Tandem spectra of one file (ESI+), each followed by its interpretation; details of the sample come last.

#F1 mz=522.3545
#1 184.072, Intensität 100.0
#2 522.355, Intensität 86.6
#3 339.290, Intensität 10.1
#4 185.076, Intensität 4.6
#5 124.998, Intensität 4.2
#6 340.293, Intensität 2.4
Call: The ion is C26H53NO7P+. Class: Glycerophospholipids. Retention 8.5 min.
Peak assignments: 124.998 C2H6O4P+; 184.072 C5H15NO4P+; 522.355 C26H53NO7P+ precursor

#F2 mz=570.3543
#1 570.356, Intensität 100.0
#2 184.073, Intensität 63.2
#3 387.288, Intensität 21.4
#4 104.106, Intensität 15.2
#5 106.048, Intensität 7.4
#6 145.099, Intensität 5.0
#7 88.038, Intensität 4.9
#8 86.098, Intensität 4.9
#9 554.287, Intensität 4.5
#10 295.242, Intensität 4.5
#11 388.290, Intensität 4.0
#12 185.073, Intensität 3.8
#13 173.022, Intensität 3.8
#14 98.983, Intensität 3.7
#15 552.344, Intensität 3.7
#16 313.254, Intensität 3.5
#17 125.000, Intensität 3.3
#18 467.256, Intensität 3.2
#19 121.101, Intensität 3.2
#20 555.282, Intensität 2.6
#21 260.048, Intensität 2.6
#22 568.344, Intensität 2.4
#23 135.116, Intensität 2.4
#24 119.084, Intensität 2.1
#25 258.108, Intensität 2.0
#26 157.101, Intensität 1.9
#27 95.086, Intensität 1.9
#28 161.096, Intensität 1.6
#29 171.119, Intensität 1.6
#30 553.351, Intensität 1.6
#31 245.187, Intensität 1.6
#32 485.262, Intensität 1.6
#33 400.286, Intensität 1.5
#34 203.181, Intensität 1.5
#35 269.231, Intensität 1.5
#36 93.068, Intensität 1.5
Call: Lipid: LPC 22:5 (C30H52NO7P, [M+H]+). Retention 8.6 min.
Peak assignments: 88.038 C3H6NO2+; 98.983 H4O4P+; 104.106 C5H14NO+; 106.048 C3H8NO3+; 121.101 C9H13+; 125.000 C2H6O4P+; 145.099 C11H13+; 184.073 C5H15NO4P+; 295.242 C22H31+; 387.288 C25H39O3+; 552.344 C30H51NO6P+ (loss of H2O); 570.356 C30H53NO7P+ precursor

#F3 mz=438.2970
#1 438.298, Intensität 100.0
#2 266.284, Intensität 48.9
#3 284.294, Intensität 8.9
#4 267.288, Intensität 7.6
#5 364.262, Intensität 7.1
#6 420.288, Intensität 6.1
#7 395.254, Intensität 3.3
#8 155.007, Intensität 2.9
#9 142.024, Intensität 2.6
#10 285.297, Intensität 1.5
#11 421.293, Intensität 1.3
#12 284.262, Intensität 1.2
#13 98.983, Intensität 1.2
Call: Tentative: LPE O-16:1 (C21H44NO6P, [M+H]+). Double-bond position and branching are not determined. Class: ether lysophosphatidylethanolamine. Retention 8.6 min.
Peak assignments: 98.983 H4O4P+; 266.284 C18H36N+; 284.294 C18H38NO+; 364.262 C18H39NO4P+ (loss of C3H6O2); 420.288 C21H43NO5P+ (loss of H2O); 438.298 C21H45NO6P+ precursor

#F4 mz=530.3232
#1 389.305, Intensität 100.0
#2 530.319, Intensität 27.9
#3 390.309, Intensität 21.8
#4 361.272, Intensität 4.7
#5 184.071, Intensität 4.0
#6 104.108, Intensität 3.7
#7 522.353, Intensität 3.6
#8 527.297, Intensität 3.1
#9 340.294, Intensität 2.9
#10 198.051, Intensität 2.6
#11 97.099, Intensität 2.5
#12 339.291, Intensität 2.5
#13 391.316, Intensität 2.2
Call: lysophosphatidylethanolamine; LPE 22:4; C27H48NO7P; [M+H]+. Retention 8.6 min.
Peak assignments: 361.272 C23H37O3+; 389.305 C25H41O3+; 530.319 C27H49NO7P+ precursor

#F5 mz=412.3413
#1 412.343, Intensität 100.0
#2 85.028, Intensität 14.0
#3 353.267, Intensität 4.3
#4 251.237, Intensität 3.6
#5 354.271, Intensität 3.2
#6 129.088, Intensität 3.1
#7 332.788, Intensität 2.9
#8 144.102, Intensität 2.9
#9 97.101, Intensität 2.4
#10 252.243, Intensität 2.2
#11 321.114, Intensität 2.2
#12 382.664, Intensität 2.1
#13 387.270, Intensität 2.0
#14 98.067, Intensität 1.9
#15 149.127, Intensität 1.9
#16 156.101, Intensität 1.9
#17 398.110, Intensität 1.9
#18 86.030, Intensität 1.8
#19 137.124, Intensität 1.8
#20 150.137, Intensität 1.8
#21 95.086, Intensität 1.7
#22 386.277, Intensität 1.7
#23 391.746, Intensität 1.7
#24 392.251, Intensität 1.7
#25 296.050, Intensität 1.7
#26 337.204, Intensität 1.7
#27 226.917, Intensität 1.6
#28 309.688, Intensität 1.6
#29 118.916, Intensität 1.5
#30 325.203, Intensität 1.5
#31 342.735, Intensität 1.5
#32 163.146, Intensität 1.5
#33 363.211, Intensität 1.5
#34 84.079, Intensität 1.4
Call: [M+H]+ of CAR 17:1, C24H45NO4 (rule-based lipid annotation). The chain is known only by its carbons and double bonds. Retention 8.7 min.
Peak assignments: 85.028 C4H5O2+; 95.086 C7H11+; 97.101 C7H13+; 156.101 C8H14NO2+; 163.146 C12H19+; 251.237 C17H31O+; 353.267 C21H37O4+ (loss of C3H9N); 412.343 C24H46NO4+ precursor

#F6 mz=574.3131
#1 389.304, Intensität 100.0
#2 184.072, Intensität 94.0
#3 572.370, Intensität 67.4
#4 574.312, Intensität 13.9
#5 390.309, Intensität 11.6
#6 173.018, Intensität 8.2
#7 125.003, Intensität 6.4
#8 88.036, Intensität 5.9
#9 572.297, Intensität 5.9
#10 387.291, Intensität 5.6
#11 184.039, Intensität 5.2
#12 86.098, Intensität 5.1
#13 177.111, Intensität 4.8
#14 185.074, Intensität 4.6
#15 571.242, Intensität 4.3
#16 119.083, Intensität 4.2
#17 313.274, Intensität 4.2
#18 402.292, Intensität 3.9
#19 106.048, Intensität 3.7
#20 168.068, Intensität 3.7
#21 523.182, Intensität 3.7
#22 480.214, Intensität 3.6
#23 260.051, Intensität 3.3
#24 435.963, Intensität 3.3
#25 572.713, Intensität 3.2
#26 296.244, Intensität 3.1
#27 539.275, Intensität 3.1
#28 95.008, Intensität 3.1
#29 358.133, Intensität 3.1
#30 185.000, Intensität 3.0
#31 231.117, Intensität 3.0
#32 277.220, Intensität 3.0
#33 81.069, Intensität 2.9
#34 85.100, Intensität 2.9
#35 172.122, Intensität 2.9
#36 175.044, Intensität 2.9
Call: [M+H]+ of LPS 22:4, C28H48NO9P. Retention 8.7 min.
Peak assignments: 177.111 C8H17O4+; 184.039 C11H6NO2+; 184.072 C5H15NO4P+; 313.274 C19H37O3+; 389.304 C25H41O3+; 574.312 C28H49NO9P+ precursor

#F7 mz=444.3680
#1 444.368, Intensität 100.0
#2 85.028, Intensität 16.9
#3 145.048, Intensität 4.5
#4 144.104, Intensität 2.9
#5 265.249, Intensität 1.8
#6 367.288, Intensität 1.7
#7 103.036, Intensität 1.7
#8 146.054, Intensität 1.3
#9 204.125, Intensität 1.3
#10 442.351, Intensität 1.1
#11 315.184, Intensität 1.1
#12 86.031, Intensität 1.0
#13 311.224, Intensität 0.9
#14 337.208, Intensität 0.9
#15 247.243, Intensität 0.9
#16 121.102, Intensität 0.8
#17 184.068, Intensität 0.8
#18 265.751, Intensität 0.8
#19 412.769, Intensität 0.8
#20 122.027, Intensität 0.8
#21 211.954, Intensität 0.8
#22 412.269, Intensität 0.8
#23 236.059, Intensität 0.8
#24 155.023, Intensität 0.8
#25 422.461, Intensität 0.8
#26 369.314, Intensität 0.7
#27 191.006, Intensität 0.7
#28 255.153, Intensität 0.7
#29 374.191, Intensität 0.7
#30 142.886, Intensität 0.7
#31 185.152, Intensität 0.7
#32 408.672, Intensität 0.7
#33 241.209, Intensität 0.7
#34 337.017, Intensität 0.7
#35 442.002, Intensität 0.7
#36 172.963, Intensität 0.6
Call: The ion is C25H50NO5+. Class: Fatty Acyls. Retention 8.7 min.
Peak assignments: 85.028 C4H5O2+; 145.048 C6H9O4+; 185.152 C11H21O2+; 265.249 C18H33O+; 444.368 C25H50NO5+ precursor

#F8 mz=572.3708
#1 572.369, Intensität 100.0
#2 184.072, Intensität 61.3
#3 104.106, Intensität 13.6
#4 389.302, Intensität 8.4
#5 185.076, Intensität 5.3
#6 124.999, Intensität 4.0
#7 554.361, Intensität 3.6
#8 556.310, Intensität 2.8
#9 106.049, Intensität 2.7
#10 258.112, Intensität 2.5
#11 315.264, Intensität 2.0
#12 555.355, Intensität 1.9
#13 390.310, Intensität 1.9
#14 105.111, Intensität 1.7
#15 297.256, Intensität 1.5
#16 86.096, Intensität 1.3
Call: lysophosphatidylcholine; LPC 22:4; C30H54NO7P; [M+H]+. Double-bond position and branching are not determined. Retention 8.8 min.
Peak assignments: 104.106 C5H14NO+; 106.049 C3H8NO3+; 124.999 C2H6O4P+; 184.072 C5H15NO4P+; 258.112 C15H16NO3+; 389.302 C25H41O3+; 554.361 C30H53NO6P+ (loss of H2O); 572.369 C30H55NO7P+ precursor

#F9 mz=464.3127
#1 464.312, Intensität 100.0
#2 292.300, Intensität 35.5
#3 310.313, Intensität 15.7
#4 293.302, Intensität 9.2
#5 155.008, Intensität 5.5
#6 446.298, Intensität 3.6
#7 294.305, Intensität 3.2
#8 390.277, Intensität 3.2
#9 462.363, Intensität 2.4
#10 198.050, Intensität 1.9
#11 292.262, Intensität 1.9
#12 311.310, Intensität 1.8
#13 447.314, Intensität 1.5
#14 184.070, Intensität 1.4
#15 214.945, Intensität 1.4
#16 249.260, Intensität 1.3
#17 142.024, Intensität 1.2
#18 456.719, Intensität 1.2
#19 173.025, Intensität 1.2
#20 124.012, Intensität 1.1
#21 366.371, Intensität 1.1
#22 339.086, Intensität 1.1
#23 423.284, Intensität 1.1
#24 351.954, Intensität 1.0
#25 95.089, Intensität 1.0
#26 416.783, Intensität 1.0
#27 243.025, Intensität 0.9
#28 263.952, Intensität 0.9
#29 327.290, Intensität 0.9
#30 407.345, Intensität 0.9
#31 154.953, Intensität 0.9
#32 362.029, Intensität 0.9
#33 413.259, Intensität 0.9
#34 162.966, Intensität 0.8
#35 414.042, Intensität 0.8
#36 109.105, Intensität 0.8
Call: Likely formula C23H46NO6P ([M+H]+, ion C23H47NO6P+). Class: Glycerophospholipids. Retention 8.8 min.
Candidates for C23H46NO6P [M+H]+, with the chance of each: CCCCCC=CCC=CCCCCCCCCNCCOP(=O)(O)OCC(O)CO (in silico): 14%; other: 86%
Peak assignments: 155.008 C3H8O5P+; 198.050 C5H13NO5P+; 292.262 C19H34NO+; 292.300 C20H38N+; 390.277 C20H41NO4P+ (loss of C3H6O2); 446.298 C23H45NO5P+ (loss of H2O); 464.312 C23H47NO6P+ precursor

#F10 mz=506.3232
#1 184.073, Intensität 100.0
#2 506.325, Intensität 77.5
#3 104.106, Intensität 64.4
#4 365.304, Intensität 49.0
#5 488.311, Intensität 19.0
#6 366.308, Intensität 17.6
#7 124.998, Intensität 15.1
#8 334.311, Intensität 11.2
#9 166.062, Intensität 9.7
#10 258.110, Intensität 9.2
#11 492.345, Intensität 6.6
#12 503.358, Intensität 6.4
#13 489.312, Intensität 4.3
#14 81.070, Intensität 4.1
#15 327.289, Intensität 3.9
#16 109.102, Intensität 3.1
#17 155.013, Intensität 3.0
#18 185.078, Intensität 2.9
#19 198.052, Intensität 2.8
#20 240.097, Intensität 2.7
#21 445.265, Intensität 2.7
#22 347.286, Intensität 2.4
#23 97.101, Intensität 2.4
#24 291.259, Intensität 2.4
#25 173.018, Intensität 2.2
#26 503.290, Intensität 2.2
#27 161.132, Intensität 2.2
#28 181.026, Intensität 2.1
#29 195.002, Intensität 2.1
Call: The ion is C25H49NO7P+. Class: Glycerophospholipids. Retention 8.8 min.
Peak assignments: 81.070 C6H9+; 104.106 C5H14NO+; 124.998 C2H6O4P+; 166.062 C5H13NO3P+; 184.073 C5H15NO4P+; 334.311 C22H40NO+; 365.304 C23H41O3+; 488.311 C25H47NO6P+ (loss of H2O); 506.325 C25H49NO7P+ precursor

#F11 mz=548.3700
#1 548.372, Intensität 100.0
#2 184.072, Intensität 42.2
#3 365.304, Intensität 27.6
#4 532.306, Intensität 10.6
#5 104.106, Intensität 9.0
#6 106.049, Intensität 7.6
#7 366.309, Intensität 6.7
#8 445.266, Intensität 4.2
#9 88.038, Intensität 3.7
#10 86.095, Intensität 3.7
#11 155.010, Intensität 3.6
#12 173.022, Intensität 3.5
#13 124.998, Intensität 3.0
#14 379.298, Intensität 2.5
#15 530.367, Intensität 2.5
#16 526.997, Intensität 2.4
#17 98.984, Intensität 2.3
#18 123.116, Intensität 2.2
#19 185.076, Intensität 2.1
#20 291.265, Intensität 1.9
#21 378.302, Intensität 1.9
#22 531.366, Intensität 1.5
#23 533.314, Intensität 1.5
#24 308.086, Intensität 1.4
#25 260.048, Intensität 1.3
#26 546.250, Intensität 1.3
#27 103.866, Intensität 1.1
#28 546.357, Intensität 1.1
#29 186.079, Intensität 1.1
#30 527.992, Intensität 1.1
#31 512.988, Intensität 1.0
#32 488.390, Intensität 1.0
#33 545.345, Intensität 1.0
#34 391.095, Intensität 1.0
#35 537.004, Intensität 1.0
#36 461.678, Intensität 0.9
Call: Lipid: LPC 20:2 (C28H54NO7P, [M+H]+). Retention 8.9 min.
Peak assignments: 86.095 C5H12N+; 88.038 C3H6NO2+; 98.984 H4O4P+; 104.106 C5H14NO+; 106.049 C3H8NO3+; 123.116 C9H15+; 124.998 C2H6O4P+; 155.010 C3H8O5P+; 184.072 C5H15NO4P+; 291.265 C20H35O+; 365.304 C23H41O3+; 445.266 C23H42O6P+; 548.372 C28H55NO7P+ precursor

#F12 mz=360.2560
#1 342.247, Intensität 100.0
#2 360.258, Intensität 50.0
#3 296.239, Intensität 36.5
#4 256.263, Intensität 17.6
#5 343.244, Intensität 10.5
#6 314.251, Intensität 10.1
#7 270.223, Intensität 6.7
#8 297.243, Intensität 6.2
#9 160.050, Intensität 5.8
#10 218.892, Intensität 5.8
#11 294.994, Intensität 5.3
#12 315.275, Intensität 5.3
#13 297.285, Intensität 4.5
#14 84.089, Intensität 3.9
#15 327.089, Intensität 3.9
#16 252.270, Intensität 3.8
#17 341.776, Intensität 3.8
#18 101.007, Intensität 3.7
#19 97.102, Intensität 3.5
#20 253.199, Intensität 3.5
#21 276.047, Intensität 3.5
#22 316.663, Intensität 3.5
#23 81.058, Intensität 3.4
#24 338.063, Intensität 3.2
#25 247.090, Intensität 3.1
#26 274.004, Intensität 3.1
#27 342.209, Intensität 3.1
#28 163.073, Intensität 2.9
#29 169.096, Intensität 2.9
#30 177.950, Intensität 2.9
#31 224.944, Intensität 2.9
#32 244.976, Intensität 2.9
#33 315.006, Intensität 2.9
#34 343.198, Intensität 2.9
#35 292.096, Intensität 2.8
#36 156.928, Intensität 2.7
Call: The ion is C19H38NO3S+. Retention 8.9 min.
Peak assignments: 256.263 C16H34NO+; 270.223 C16H32NS+ (loss of C3H6O3); 296.239 C18H34NS+ (loss of CH2O2 + H2O); 314.251 C18H36NOS+ (loss of CH2O2); 342.247 C19H36NO2S+ (loss of H2O); 360.258 C19H38NO3S+ precursor

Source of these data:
Sample origin: Mus musculus
Acquired on: maXis
Health: autism spectrum disorder model
Study: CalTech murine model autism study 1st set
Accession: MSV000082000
